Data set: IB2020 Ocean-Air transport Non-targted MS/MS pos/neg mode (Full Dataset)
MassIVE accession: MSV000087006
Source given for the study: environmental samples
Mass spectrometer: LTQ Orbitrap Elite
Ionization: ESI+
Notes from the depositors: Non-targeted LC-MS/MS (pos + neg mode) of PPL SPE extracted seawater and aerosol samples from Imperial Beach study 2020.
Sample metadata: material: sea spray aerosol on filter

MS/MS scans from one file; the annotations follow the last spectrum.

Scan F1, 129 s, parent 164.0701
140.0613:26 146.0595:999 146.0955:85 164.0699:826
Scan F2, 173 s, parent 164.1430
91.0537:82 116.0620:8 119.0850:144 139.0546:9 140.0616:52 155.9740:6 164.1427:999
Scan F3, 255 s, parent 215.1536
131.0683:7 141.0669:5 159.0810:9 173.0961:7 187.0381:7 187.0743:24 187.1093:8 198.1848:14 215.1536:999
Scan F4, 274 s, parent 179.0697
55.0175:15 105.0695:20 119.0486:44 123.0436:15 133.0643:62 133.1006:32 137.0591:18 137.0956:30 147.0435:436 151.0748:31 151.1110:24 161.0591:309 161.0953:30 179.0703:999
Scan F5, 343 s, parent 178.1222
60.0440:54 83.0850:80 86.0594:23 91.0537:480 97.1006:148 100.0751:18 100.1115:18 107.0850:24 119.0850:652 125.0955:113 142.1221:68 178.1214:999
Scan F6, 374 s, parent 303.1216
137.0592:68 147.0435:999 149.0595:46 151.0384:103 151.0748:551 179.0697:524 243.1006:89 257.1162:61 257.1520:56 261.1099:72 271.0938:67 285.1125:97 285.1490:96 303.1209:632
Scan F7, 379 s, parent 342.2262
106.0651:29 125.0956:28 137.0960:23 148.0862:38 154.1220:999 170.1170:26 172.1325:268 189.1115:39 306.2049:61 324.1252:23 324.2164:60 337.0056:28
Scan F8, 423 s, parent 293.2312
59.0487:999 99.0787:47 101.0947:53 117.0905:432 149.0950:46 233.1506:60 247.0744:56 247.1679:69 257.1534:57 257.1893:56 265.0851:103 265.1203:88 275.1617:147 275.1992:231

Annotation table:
F1 (164.0701): Likely formula C9H9NO2 ([M+H]+, ion C9H10NO2+). Confidence 0.95.
Peak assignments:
164.0699: precursor
146.0595: C9H8NO+ (H2O lost)
Chance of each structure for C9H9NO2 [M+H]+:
33% 3-hydroxy-3-methyloxindole, CC1(O)C(=O)Nc2ccccc21
67% something else
F2 (164.1430): Ion formula C11H18N+; adduct and structure open.
Peak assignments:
164.1427: precursor
119.0850: C9H11+ (C2H7N lost)
91.0537: C7H7+ (C4H11N lost)
F3 (215.1536): Unknown.
F4 (179.0697): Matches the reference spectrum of Coniferyl aldehyde. Formula C10H10O3, ion [M+H]+, structure COc1cc(C=CC=O)ccc1O. (Benzenoids / Phenols).
Peak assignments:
179.0703: precursor
161.0591: C10H9O2+ (H2O lost)
151.0748: C9H11O2+ (CO lost)
147.0435: C9H7O2+ coumaroyl acylium
133.0643: C9H9O+ (CH2O2 lost)
123.0436: C7H7O2+ (C3H4O lost)
119.0486: C8H7O+ (C2H4O2 lost)
105.0695: C8H9+ (C2H2O3 lost)
55.0175: C3H3O+ (C7H8O2 lost)
F5 (178.1222): Ion formula C11H16NO+; adduct and structure open. Likely class: Benzene and substituted derivatives. Confidence 1.00.
Peak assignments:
178.1214: precursor
125.0955: C8H13O+ (C3H3N lost)
119.0850: C9H11+ (C2H5NO lost)
97.1006: C7H13+ (C4H3NO lost)
91.0537: C7H7+ (C4H9NO lost)
83.0850: C6H11+ (C5H5NO lost)
60.0440: C2H6NO+ (C9H10 lost)
F6 (303.1216): Likely formula C17H18O5 ([M+H]+, ion C17H19O5+). Confidence 0.96.
Peak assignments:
303.1209: precursor
257.1162: C16H17O3+ (CH2O2 lost)
243.1006: C15H15O3+ (C2H4O2 lost)
179.0697: C10H11O3+ (C7H8O2 lost)
151.0748: C9H11O2+ (C8H8O3 lost)
151.0384: C8H7O3+ (C9H12O2 lost)
149.0595: C9H9O2+ (C8H10O3 lost)
147.0435: C9H7O2+ (C8H12O3 lost)
137.0592: C8H9O2+ (C9H10O3 lost)
Chance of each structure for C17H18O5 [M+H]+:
17% 1,2-bis(4-hydroxy-3-methoxyphenyl)propan-1-one, COc1cc(C(=O)C(C)c2ccc(O)c(OC)c2)ccc1O
83% something else
F7 (342.2262): Likely formula C18H31NO5 ([M+H]+, ion C18H32NO5+). Confidence 0.96.
Peak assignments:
324.2164: C18H30NO4+ (H2O lost)
306.2049: C18H28NO3+ (2 H2O lost)
172.1325: C9H18NO2+ (C9H14O3 lost)
154.1220: C9H16NO+ (C9H16O4 lost)
Chance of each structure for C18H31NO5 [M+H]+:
12% O=C(O)CCCCCCCC(=O)NCC1(CC(=O)O)CCCCC1 (in silico)
88% something else
F8 (293.2312): Likely formula C15H32O5 ([M+H]+, ion C15H33O5+). Confidence 0.91.
Peak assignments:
149.0950: C10H13O+ (C5H20O4 lost)
117.0905: C6H13O2+ (C9H20O3 lost)
101.0947: C6H13O+ (C9H20O4 lost)
59.0487: C3H7O+
Chance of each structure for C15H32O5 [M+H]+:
10% CC(O)COC(C)COC(C)COC(C)COC(C)C
90% something else
